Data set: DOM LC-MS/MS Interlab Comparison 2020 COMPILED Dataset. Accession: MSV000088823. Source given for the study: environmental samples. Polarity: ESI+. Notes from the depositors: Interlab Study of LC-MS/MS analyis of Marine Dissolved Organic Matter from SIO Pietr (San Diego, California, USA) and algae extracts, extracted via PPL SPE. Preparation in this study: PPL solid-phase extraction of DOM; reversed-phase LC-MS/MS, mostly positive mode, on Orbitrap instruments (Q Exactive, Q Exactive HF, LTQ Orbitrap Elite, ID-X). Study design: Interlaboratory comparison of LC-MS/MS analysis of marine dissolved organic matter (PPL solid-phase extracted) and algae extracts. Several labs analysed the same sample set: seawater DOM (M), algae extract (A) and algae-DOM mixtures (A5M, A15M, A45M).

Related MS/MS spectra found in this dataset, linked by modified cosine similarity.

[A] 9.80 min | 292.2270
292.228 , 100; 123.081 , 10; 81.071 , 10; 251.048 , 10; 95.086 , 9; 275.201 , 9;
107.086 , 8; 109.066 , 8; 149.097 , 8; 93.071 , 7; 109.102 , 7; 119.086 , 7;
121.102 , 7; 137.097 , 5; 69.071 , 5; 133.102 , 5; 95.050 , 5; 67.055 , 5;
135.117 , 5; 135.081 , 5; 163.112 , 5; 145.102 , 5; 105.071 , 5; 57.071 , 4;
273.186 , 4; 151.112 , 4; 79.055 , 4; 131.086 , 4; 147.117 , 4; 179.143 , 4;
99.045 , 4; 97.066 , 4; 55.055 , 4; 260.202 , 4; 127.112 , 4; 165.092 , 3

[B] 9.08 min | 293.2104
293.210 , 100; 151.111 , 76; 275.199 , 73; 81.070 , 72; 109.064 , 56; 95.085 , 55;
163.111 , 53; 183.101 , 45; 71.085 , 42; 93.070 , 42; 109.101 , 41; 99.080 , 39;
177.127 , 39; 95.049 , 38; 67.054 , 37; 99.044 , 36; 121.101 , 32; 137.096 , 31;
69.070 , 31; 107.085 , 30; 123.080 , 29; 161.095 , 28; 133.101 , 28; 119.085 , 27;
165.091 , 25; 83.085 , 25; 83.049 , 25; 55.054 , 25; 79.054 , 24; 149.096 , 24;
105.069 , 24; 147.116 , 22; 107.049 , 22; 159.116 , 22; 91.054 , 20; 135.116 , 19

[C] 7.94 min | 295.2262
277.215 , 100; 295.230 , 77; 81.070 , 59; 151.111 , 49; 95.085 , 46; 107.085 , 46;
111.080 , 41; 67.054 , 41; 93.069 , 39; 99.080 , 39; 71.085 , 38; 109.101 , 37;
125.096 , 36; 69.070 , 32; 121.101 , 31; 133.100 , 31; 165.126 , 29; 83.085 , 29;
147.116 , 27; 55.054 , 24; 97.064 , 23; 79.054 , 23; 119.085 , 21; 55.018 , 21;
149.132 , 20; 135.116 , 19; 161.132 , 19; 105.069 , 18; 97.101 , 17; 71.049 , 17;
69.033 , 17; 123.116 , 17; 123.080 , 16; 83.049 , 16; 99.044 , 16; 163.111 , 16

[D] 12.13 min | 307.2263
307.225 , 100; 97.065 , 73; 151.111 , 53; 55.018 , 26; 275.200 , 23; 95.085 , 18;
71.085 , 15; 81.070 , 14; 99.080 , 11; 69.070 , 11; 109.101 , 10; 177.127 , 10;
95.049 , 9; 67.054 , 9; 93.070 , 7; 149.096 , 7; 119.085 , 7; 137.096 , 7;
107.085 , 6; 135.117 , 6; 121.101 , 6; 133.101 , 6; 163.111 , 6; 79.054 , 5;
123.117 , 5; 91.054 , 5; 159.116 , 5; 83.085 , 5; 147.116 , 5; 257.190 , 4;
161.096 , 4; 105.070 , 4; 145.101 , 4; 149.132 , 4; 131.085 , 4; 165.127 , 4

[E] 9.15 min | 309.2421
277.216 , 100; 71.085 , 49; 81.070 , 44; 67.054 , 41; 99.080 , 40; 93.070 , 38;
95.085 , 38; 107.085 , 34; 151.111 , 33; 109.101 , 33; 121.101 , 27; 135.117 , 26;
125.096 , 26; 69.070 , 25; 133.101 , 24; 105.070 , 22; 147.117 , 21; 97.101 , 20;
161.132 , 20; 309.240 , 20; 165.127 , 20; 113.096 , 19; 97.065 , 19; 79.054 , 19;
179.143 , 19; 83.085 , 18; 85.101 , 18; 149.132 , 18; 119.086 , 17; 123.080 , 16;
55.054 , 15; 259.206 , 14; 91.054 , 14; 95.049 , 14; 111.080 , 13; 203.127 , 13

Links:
E = C +CH2 (14.016)
C = B +H2 (2.016)
E = D +H2 (2.016)
B = A +O -HN (0.983)

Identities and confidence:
C: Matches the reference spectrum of FA 18:3;O: C18H30O3, ion [M+H]+. The places of the oxygens and of any double bond are not determined.
E: The ion is C19H33O3+. Likely class: Fatty Acyls.
B: The ion is C18H29O3+.
D: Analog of FA 18:3;O; mass difference +12.0000, +C. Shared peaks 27, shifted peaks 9. That gives C19H30O3 ([M+H]+). The link is tentative.
A: The ion is C18H30NO2+. Confidence 1.00.
